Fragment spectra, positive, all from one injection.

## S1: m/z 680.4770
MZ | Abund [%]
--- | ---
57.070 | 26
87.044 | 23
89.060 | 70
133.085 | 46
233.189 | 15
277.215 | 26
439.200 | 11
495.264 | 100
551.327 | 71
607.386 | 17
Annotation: The ion is C42H67NO4P+. This ion alone may not settle the call. Confidence 0.91. RT 1201 s.
Fragment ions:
  57.070 C4H9+
  233.189 C16H25O+
  495.264 C30H40O4P+ (C12H27N lost)
  551.327 C34H48O4P+ (C8H19N lost)

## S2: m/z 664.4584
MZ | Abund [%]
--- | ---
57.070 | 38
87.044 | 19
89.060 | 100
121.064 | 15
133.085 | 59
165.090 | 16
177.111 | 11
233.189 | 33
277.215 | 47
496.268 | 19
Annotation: C34H66NO11+; most likely C34H62O11 as [M+NH4]+. No structure assigned. Confidence 0.98. RT 1203 s.
Chance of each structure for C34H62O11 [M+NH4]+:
  Oxtoxynol-10, CC(C)(C)CC(C)(C)c1ccc(OCCOCCOCCOCCOCCOCCOCCOCCOCCOCCO)cc1 (48%)
  CCCCCCCCc1ccc(OCCOCCOCCOCCOCCOCCOCCOCCOCCOCCO)cc1 (10%)
  other (42%)
Fragment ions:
  57.070 C4H9+
  87.044 C4H7O2+
  89.060 C4H9O2+
  121.064 C8H9O+
  133.085 C6H13O3+
  165.090 C10H13O2+
  177.111 C8H17O4+
  233.189 C16H25O+
  277.215 C18H29O2+

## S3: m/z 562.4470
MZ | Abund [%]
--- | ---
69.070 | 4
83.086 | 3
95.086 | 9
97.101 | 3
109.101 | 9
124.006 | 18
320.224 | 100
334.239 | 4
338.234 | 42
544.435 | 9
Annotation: C31H64NO5S+; most likely C31H63NO5S as [M+H]+. No structure assigned. Likely class: Fatty Acyls. Confidence 0.99. RT 1204 s.
Chance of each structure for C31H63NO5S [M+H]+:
  3-hydroxy-2-(pentadecanoylamino)hexadecane-1-sulfonic acid, CCCCCCCCCCCCCCC(=O)NC(CS(=O)(=O)O)C(O)CCCCCCCCCCCCC (30%)
  other (70%)
Fragment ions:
  95.086 C7H11+
  109.101 C8H13+
  124.006 C2H6NO3S+
  320.224 C16H34NO3S+

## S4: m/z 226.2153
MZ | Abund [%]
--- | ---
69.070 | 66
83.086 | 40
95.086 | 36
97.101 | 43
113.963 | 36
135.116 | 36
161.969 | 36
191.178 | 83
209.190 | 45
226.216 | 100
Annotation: The ion is C14H28NO+. Likely class: Fatty Acyls. Confidence 1.00. RT 1206 s.
Fragment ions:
  69.070 C5H9+ (C9H19NO lost)
  83.086 C6H11+ (C8H17NO lost)
  95.086 C7H11+ (C7H17NO lost)
  97.101 C7H13+ (C7H15NO lost)
  191.178 C14H23+ (H2O + NH3 lost)
  209.190 C14H25O+ (NH3 lost)
  226.216 C14H28NO+ (precursor)

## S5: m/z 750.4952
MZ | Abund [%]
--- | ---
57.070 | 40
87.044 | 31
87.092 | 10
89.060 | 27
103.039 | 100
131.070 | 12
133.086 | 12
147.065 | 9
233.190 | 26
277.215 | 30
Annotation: C38H72NO13+; most likely C38H68O13 as [M+NH4]+. No structure assigned. Confidence 0.97. RT 1206 s.
Fragment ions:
  57.070 C4H9+
  87.044 C4H7O2+
  89.060 C4H9O2+
  103.039 C4H7O3+
  131.070 C6H11O3+
  133.086 C6H13O3+
  147.065 C6H11O4+
  233.190 C16H25O+
  277.215 C18H29O2+

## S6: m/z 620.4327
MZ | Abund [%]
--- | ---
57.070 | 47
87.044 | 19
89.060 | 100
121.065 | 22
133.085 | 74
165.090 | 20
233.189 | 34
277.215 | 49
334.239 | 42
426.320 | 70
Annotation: The ion is C32H62NO10+. Confidence 1.00. RT 1214 s.
Fragment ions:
  57.070 C4H9+
  87.044 C4H7O2+
  89.060 C4H9O2+
  121.065 C8H9O+
  133.085 C6H13O3+
  165.090 C10H13O2+
  233.189 C16H25O+
  277.215 C18H29O2+
  426.320 C24H44NO5+ (C8H18O5 lost)

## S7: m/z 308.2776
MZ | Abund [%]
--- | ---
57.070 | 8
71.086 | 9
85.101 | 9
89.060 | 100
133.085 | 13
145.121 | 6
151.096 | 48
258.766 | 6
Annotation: C16H38NO4+; most likely C16H34O4 as [M+NH4]+. No structure assigned. Likely class: Organooxygen compounds. Confidence 0.95. RT 1218 s.
Chance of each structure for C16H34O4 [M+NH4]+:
  2-[2-(2-decoxyethoxy)ethoxy]ethanol, CCCCCCCCCCOCCOCCOCCO (49%)
  2-[2-[2-(8-methylnonoxy)ethoxy]ethoxy]ethanol, CC(C)CCCCCCCOCCOCCOCCO (14%)
  2-[2-[2-(3-methylnonoxy)ethoxy]ethoxy]ethanol, CCCCCCC(C)CCOCCOCCOCCO (6%)
  2-[2-[2-(7-methylnonoxy)ethoxy]ethoxy]ethanol, CCC(C)CCCCCCOCCOCCOCCO (4%)
  other (27%)
Fragment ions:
  57.070 C4H9+
  71.086 C5H11+
  85.101 C6H13+
  151.096 C6H15O4+ (C10H23N lost)

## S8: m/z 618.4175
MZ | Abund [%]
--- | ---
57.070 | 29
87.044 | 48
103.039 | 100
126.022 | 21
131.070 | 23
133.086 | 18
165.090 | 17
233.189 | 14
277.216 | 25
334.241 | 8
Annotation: C32H60NO10+; most likely C32H56O10 as [M+NH4]+. No structure assigned. Confidence 0.95. RT 1220 s.
Chance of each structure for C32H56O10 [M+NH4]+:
  CCOC(=O)COCCOCCOCCOCCOCCOCCOCCOc1ccc(C(C)(C)CC(C)(C)C)cc1 (in silico) (8%)
  COC(=O)CCOCCOCCOCCOCCOCCOCCOCCOc1ccc(C(C)(C)CC(C)(C)C)cc1 (in silico) (4%)
  other (88%)
Fragment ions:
  57.070 C4H9+
  87.044 C4H7O2+
  103.039 C4H7O3+
  131.070 C6H11O3+
  133.086 C6H13O3+
  165.090 C10H13O2+
  233.189 C16H25O+
  277.216 C18H29O2+

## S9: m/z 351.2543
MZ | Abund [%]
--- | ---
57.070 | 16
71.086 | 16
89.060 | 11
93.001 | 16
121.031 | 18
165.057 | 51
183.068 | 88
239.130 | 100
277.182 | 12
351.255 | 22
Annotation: Precursor ion composition C18H39O4S+; no structure assigned. RT 1222 s.
Fragment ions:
  57.070 C4H9+
  71.086 C5H11+
  93.001 C2H5O2S+
  121.031 C4H9O2S+
  165.057 C6H13O3S+ (C12H26O lost)
  183.068 C6H15O4S+ (C12H24 lost)
  239.130 C10H23O4S+ (C8H16 lost)
  277.182 C14H29O3S+ (C4H10O lost)
  351.255 C18H39O4S+ (precursor)

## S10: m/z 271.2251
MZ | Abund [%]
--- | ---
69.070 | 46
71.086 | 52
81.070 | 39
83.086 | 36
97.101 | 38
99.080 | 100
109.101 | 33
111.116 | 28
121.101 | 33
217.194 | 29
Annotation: The ion is C16H31O3+. Confidence 1.00. RT 1224 s.
Fragment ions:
  69.070 C5H9+
  71.086 C5H11+
  81.070 C6H9+ (C10H22O3 lost)
  83.086 C6H11+ (C10H20O3 lost)
  97.101 C7H13+ (C9H18O3 lost)
  99.080 C6H11O+ (C10H20O2 lost)
  109.101 C8H13+ (C8H18O3 lost)
  111.116 C8H15+ (C8H16O3 lost)
  121.101 C9H13+ (C7H18O3 lost)

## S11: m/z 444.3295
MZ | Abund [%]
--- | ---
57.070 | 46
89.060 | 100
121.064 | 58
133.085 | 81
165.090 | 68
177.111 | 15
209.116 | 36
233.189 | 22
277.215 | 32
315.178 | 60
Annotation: The ion is C24H46NO6+. Likely class: Benzene and substituted derivatives. Confidence 1.00. RT 1226 s.
Fragment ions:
  57.070 C4H9+
  121.064 C8H9O+
  165.090 C10H13O2+
  209.116 C12H17O3+
  233.189 C16H25O+

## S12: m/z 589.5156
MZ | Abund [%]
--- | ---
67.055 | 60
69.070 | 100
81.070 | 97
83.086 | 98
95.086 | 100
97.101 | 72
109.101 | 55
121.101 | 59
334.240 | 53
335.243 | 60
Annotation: The ion is C38H69O4+. Confidence 0.99. RT 1238 s.
Fragment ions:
  67.055 C5H7+
  69.070 C5H9+
  81.070 C6H9+
  83.086 C6H11+
  95.086 C7H11+
  97.101 C7H13+
  109.101 C8H13+
  121.101 C9H13+

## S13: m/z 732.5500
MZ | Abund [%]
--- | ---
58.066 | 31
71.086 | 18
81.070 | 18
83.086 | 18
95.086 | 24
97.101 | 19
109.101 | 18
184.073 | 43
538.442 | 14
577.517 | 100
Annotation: C40H79NO8P+; most likely C40H78NO8P as [M+H]+. No structure assigned. Likely class: Glycerophospholipids. Confidence 0.99. RT 1238 s.
Chance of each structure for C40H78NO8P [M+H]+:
  PE-NMe(18:0/16:1(9Z)), CCCCCCC=CCCCCCCCC(=O)OC(COC(=O)CCCCCCCCCCCCCCCCC)COP(=O)(O)OCCNC (19%)
  PE-NMe(16:1(9Z)/18:0), CCCCCCC=CCCCCCCCC(=O)OCC(COP(=O)(O)OCCNC)OC(=O)CCCCCCCCCCCCCCCCC (16%)
  other (65%)
Fragment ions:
  58.066 C3H8N+
  71.086 C5H11+
  81.070 C6H9+
  83.086 C6H11+
  95.086 C7H11+
  97.101 C7H13+
  109.101 C8H13+
  184.073 C5H15NO4P+
  577.517 C37H69O4+ (C3H10NO4P lost)

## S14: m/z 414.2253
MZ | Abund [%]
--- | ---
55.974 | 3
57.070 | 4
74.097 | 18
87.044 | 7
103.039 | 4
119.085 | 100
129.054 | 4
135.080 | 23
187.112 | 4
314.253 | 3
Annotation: The ion is C24H32NO5+. Confidence 0.99. RT 1245 s.
Fragment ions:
  57.070 C4H9+
  87.044 C4H7O2+
  103.039 C4H7O3+
  119.085 C9H11+
  129.054 C6H9O3+
  135.080 C9H11O+

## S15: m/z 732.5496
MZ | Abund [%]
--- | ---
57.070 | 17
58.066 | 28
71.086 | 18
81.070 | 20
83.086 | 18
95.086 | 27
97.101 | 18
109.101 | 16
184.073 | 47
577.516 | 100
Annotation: C40H79NO8P+; most likely C40H78NO8P as [M+H]+. No structure assigned. Likely class: Glycerophospholipids. Confidence 0.99. RT 1260 s.
Chance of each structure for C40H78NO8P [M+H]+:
  PE-NMe(18:0/16:1(9Z)), CCCCCCC=CCCCCCCCC(=O)OC(COC(=O)CCCCCCCCCCCCCCCCC)COP(=O)(O)OCCNC (19%)
  PE-NMe(16:1(9Z)/18:0), CCCCCCC=CCCCCCCCC(=O)OCC(COP(=O)(O)OCCNC)OC(=O)CCCCCCCCCCCCCCCCC (16%)
  other (65%)
Fragment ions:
  57.070 C4H9+
  58.066 C3H8N+
  71.086 C5H11+
  81.070 C6H9+
  83.086 C6H11+
  95.086 C7H11+
  97.101 C7H13+
  109.101 C8H13+
  184.073 C5H15NO4P+
  577.516 C37H69O4+ (C3H10NO4P lost)

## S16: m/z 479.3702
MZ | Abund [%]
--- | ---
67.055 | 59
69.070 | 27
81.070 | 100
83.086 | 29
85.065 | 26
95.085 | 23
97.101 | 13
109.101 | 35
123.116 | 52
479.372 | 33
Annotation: The ion is C29H51O5+. Confidence 0.97. RT 1269 s.
Fragment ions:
  67.055 C5H7+
  69.070 C5H9+
  81.070 C6H9+
  83.086 C6H11+
  85.065 C5H9O+
  95.085 C7H11+
  97.101 C7H13+
  109.101 C8H13+
  123.116 C9H15+
  479.372 C29H51O5+ (precursor)

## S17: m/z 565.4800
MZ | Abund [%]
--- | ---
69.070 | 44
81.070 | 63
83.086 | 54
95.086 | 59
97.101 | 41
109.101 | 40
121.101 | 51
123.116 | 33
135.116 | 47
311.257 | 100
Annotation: The ion is C35H65O5+. Likely class: Glycerolipids. Confidence 0.97. RT 1272 s.
Fragment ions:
  69.070 C5H9+
  81.070 C6H9+
  83.086 C6H11+
  95.086 C7H11+
  97.101 C7H13+
  109.101 C8H13+
  121.101 C9H13+
  123.116 C9H15+
  135.116 C10H15+
  311.257 C19H35O3+

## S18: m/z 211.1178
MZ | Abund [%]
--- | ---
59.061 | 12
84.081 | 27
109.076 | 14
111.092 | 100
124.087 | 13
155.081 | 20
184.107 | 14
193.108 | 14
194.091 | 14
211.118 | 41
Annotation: The ion is C9H15N4O2+. Confidence 0.97. RT 1289 s.
Fragment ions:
  59.061 C2H7N2+ (C7H8N2O2 lost)
  84.081 C5H10N+ (C4H5N3O2 lost)
  109.076 C6H9N2+ (C3H6N2O2 lost)
  111.092 C6H11N2+ (C3H4N2O2 lost)
  124.087 C6H10N3+ (C3H5NO2 lost)
  155.081 C7H11N2O2+ (C2H4N2 lost)
  184.107 C8H14N3O2+ (HCN lost)
  193.108 C9H13N4O+ (H2O lost)
  194.091 C9H12N3O2+ (NH3 lost)
  211.118 C9H15N4O2+ (precursor)

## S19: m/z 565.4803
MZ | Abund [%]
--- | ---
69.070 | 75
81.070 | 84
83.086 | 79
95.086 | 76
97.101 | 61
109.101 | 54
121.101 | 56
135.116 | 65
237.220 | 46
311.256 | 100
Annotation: The ion is C35H65O5+. Likely class: Glycerolipids. Confidence 0.97. RT 1294 s.
Fragment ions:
  69.070 C5H9+
  81.070 C6H9+
  83.086 C6H11+
  95.086 C7H11+
  97.101 C7H13+
  109.101 C8H13+
  121.101 C9H13+
  135.116 C10H15+
  237.220 C16H29O+
  311.256 C19H35O3+

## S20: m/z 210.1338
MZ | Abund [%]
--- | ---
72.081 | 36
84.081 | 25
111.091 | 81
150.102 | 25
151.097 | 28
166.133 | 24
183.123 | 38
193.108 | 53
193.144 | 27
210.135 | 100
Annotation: The ion is C9H16N5O+. Confidence 0.93. RT 1298 s.
Fragment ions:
  72.081 C4H10N+ (C5H6N4O lost)
  84.081 C5H10N+ (C4H6N4O lost)
  111.091 C6H11N2+ (C3H5N3O lost)
  150.102 C8H12N3+ (CH4N2O lost)
  151.097 C7H11N4+ (C2H5NO lost)
  183.123 C8H15N4O+ (HCN lost)
  193.108 C9H13N4O+ (NH3 lost)
  210.135 C9H16N5O+ (precursor)

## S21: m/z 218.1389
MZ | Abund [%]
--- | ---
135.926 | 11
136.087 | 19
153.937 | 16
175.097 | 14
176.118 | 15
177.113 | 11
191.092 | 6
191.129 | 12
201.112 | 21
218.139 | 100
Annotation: The ion is C11H16N5+. Confidence 0.98. RT 1298 s.
Fragment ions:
  136.087 C7H10N3+ (C4H6N2 lost)
  175.097 C9H11N4+ (C2H5N lost)
  176.118 C10H14N3+ (CH2N2 lost)
  191.129 C10H15N4+ (HCN lost)
  201.112 C11H13N4+ (NH3 lost)
  218.139 C11H16N5+ (precursor)

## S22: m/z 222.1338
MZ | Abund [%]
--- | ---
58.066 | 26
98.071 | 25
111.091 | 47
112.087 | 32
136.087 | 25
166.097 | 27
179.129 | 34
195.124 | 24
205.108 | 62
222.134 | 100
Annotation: The ion is C10H16N5O+. This ion alone may not settle the call. Confidence 0.90. RT 1304 s.
Fragment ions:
  58.066 C3H8N+ (C7H8N4O lost)
  98.071 C4H8N3+ (C6H8N2O lost)
  111.091 C6H11N2+ (C4H5N3O lost)
  112.087 C5H10N3+ (C5H6N2O lost)
  136.087 C7H10N3+ (C3H6N2O lost)
  166.097 C8H12N3O+ (C2H4N2 lost)
  179.129 C9H15N4+ (HNCO lost)
  195.124 C9H15N4O+ (HCN lost)
  205.108 C10H13N4O+ (NH3 lost)
  222.134 C10H16N5O+ (precursor)

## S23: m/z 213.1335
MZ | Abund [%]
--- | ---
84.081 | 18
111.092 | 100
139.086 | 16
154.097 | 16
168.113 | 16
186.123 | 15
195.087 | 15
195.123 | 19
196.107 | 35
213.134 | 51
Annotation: Ion formula probably C9H17N4O2+. Confidence 0.78. RT 1312 s.
Fragment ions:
  84.081 C5H10N+ (C4H7N3O2 lost)
  111.092 C6H11N2+ (C3H6N2O2 lost)
  139.086 C7H11N2O+ (C2H6N2O lost)
  154.097 C7H12N3O+ (C2H5NO lost)
  168.113 C8H14N3O+ (CH3NO lost)
  186.123 C8H16N3O2+ (HCN lost)
  195.123 C9H15N4O+ (H2O lost)
  196.107 C9H14N3O2+ (NH3 lost)
  213.134 C9H17N4O2+ (precursor)

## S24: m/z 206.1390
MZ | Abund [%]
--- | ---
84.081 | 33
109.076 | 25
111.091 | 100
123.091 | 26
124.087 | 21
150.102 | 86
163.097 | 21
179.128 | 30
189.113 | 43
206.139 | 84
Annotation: The ion is C10H16N5+. Confidence 0.93. RT 1312 s.
Fragment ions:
  84.081 C5H10N+ (C5H6N4 lost)
  109.076 C6H9N2+ (C4H7N3 lost)
  111.091 C6H11N2+ (C4H5N3 lost)
  123.091 C7H11N2+ (C3H5N3 lost)
  124.087 C6H10N3+ (C4H6N2 lost)
  150.102 C8H12N3+ (C2H4N2 lost)
  163.097 C8H11N4+ (C2H5N lost)
  179.128 C9H15N4+ (HCN lost)
  189.113 C10H13N4+ (NH3 lost)
  206.139 C10H16N5+ (precursor)

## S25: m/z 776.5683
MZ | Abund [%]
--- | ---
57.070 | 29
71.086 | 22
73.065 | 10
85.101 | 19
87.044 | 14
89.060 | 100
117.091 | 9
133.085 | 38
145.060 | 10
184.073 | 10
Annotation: C38H82NO14+; most likely C38H78O14 as [M+NH4]+. No structure assigned. Likely class: Organooxygen compounds. Confidence 0.91. RT 1314 s.
Chance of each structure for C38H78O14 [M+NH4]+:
  CCCCCCCCCCCCOCCOCCOCCOCCOCCOCCOCCOCCOCCOCCOCCOCCOCCO (47%)
  other (53%)
Fragment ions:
  57.070 C4H9+
  71.086 C5H11+
  73.065 C4H9O+
  85.101 C6H13+
  87.044 C4H7O2+
  89.060 C4H9O2+
  117.091 C6H13O2+
  133.085 C6H13O3+
  184.073 C9H12O4+•

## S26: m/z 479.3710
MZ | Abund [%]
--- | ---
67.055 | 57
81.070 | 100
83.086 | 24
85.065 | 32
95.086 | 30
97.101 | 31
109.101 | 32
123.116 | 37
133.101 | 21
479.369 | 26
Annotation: The ion is C29H51O5+. Confidence 0.97. RT 1314 s.
Fragment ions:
  67.055 C5H7+
  81.070 C6H9+
  83.086 C6H11+
  85.065 C5H9O+
  95.086 C7H11+
  97.101 C7H13+
  109.101 C8H13+
  123.116 C9H15+
  133.101 C10H13+
  479.369 C29H51O5+ (precursor)

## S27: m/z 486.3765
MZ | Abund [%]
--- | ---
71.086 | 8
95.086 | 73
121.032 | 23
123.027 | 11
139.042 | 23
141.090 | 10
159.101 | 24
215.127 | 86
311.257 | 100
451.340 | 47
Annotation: The ion is C27H52NO6+. Likely class: Glycerolipids. Confidence 0.97. RT 1315 s.
Fragment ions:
  71.086 C5H11+
  95.086 C7H11+
  141.090 C8H13O2+
  159.101 C8H15O3+
  215.127 C11H19O4+
  311.257 C19H35O3+ (C8H17NO3 lost)
  451.340 C27H47O5+ (H2O + NH3 lost)

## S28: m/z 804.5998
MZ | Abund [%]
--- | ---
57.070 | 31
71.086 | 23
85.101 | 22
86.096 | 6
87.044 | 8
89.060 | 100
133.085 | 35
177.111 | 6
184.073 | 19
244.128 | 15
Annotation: C40H86NO14+; most likely C40H82O14 as [M+NH4]+. No structure assigned. Likely class: Organooxygen compounds. Confidence 0.93. RT 1316 s.
Chance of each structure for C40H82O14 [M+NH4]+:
  CCCCCCCCCCCCCCOCCOCCOCCOCCOCCOCCOCCOCCOCCOCCOCCOCCOCCO (30%)
  other (70%)
Fragment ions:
  57.070 C4H9+
  71.086 C5H11+
  85.101 C6H13+
  87.044 C4H7O2+
  89.060 C4H9O2+
  133.085 C6H13O3+
  177.111 C8H17O4+
  184.073 C9H12O4+•

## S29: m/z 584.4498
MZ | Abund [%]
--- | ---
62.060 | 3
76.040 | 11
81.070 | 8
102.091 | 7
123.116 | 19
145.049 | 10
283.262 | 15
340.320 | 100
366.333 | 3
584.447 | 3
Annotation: C33H62NO7+; most likely C33H61NO7 as [M+H]+. No structure assigned. Likely class: Fatty Acyls. Confidence 0.90. RT 1319 s.
Chance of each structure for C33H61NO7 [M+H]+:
  CCCCCCCCCCCCCCCC(=O)OCCN1C(C)(C)CC(OC(=O)CCC(=O)OCCO)CC1(C)C (in silico) (19%)
  other (81%)
Fragment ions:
  76.040 C2H6NO2+
  81.070 C6H9+
  102.091 C5H12NO+
  123.116 C9H15+
  145.049 C6H9O4+
  283.262 C18H35O2+
  340.320 C21H42NO2+
  584.447 C33H62NO7+ (precursor)

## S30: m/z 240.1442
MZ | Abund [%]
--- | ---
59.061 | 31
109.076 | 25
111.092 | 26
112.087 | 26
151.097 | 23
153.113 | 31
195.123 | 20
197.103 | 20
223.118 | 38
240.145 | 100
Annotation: The ion is C10H18N5O2+. Confidence 0.97. RT 1320 s.
Fragment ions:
  59.061 C2H7N2+ (C8H11N3O2 lost)
  109.076 C6H9N2+ (C4H9N3O2 lost)
  111.092 C6H11N2+ (C4H7N3O2 lost)
  112.087 C5H10N3+ (C5H8N2O2 lost)
  151.097 C7H11N4+ (C3H7NO2 lost)
  153.113 C7H13N4+ (C3H5NO2 lost)
  195.123 C9H15N4O+ (CH3NO lost)
  197.103 C8H13N4O2+ (C2H5N lost)
  223.118 C10H15N4O2+ (NH3 lost)
  240.145 C10H18N5O2+ (precursor)

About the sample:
Species: Polaribacter dokdonensis
Mass spectrometer: Q Exactive Plus
Preparation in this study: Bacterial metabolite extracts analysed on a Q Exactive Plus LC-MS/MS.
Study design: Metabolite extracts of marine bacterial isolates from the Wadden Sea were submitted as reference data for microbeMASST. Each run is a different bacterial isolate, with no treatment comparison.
Material: bacterial metabolite extract
Setting: Wadden Sea isolate
Study: microbeMASST submission MPI Bremen
